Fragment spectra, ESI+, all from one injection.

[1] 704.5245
MAJOR [over 30%] | 184.0737 [C5H15NO4P+]	704.5264 [C38H75NO8P+ precursor]
MODERATE [5 to 30%] | 339.2861	702.5418
MINOR [up to 5%] | 185.0791	313.2730	390.2716	702.4965
-> [M+H]+ of PC 30:1, C38H74NO8P (rule-based lipid annotation). RT = 13.1 min

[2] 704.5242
MAJOR [over 30%] | 184.0734 [C5H15NO4P+]
MODERATE [5 to 30%] | 339.2877	340.2958	364.2679	702.5452	704.5258 [C38H75NO8P+ precursor]
MINOR [up to 5%] | 135.1152	185.0750	313.2739 [C19H37O3+]	390.2746	462.2979	561.5264	701.5081
-> Fragments are those of a phosphatidylcholine. Mass fits PC 30:1, C38H74NO8P, as [M+H]+. RT = 13.3 min

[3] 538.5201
MAJOR [over 30%] | 264.2697 [C18H34N+]	520.5099 [C34H66NO2+]	521.5143
MODERATE [5 to 30%] | 252.2681 [C17H34N+]	265.2724	282.2797 [C18H36NO+]	502.4985 [C34H64NO+]
MINOR [up to 5%] | 266.2802	283.2833	503.5012	522.5172
-> Head-group and chain ions give ceramide: Cer 18:1;O2/16:0, C34H67NO3, [M+H]+. Double-bond positions are not determined. RT = 13.6 min

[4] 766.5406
MAJOR [over 30%] | 625.5191 [C41H69O4+]	626.5184	763.5009	766.5372 [C43H77NO8P+ precursor]
MODERATE [5 to 30%] | 101.0706	119.0849 [C9H11+]	120.9665	121.1004	184.0739 [C5H15NO4P+]	313.2740 [C19H37O3+]	339.2896 [C21H39O3+]	623.4919	625.4352	627.5247	629.5407	762.5229	762.5953	763.0172	763.8412	764.1745	764.4991	764.8288
-> Ion formula C43H77NO8P+; adduct and structure open. Likely class: Glycerophospholipids. RT = 13.9 min

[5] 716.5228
MAJOR [over 30%] | 575.5057 [C37H67O4+]	576.5052
MODERATE [5 to 30%] | 184.0750	306.2800 [C20H36NO+]	308.2984	311.2732 [C23H35+]	716.5212 [C39H75NO8P+ precursor]
MINOR [up to 5%] | 85.1026	120.9691	151.1269	165.0738	175.1030	198.0602	214.0130	226.9532	229.1456	238.2310	576.4389	577.5125	675.3761	683.4440	713.4977
-> Ion formula C39H75NO8P+; adduct and structure open. Likely class: Glycerophospholipids. RT = 14.4 min

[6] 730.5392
MAJOR [over 30%] | 184.0737 [C5H15NO4P+]	730.5371 [C40H77NO8P+ precursor]
MODERATE [5 to 30%] | 185.0733	727.4801	727.9729
MINOR [up to 5%] | 99.0831	124.9996 [C2H6O4P+]	186.0807	339.2799	592.5276	685.4325	686.4289	687.4297	687.4764	705.4502	705.7974	706.1301	726.8530	728.4875	728.5611	728.9669
-> Fragments are those of a phosphatidylcholine. Mass fits PC 32:2, C40H76NO8P, as [M+H]+. Only the total of carbons and double bonds is known. RT = 14.5 min

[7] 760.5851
MAJOR [over 30%] | 184.0737 [C5H15NO4P+]	760.5869 [C42H83NO8P+ precursor]
MODERATE [5 to 30%] | 101.0716	756.9987	757.5152	758.5687
MINOR [up to 5%] | 86.0947	124.9994	164.0032	167.9802	185.0735	439.2218	504.2495	577.5204	625.5210	698.4835	756.4811	757.4522	757.9830	758.8392
-> Lipid: PC 34:1 (C42H82NO8P, [M+H]+). Sum composition; the individual chains are not resolved. RT = 14.5 min

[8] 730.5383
MAJOR [over 30%] | 184.0737 [C5H15NO4P+]	730.5366 [C40H77NO8P+ precursor]
MODERATE [5 to 30%] | 185.0786	727.4750	727.9708	728.5616
MINOR [up to 5%] | 86.0966	125.0000	186.0808	339.2960	591.5374	686.4445	705.4608	728.4786
-> Fragments are those of a phosphatidylcholine. Mass fits PC 32:2, C40H76NO8P, as [M+H]+. Sum composition; the individual chains are not resolved. RT = 14.6 min

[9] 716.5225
MAJOR [over 30%] | 575.5042 [C37H67O4+]	716.5224 [C39H75NO8P+ precursor]
MODERATE [5 to 30%] | 184.0753 [C12H10NO+]	576.5076	577.5112
MINOR [up to 5%] | 83.0860	119.0839	237.2220	306.2737	339.2864	576.3802	578.5114	713.4931
-> Ion formula C39H75NO8P+; adduct and structure open. Likely class: Glycerophospholipids. RT = 14.6 min

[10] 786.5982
MAJOR [over 30%] | 184.0735 [C5H15NO4P+]
MODERATE [5 to 30%] | 605.5504 [C39H73O4+]	784.5848	786.5989 [C44H85NO8P+ precursor]
MINOR [up to 5%] | 124.9985	185.0762	603.5330	606.5504
-> Fragments are those of a phosphatidylcholine. Mass fits PC 36:2, C44H84NO8P, as [M+H]+. RT = 14.7 min

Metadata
Organism or sample type: Mus musculus
Instrument: maXis
Material: fetal intestine
Treatment: poly I:C, Streptococcus
Study: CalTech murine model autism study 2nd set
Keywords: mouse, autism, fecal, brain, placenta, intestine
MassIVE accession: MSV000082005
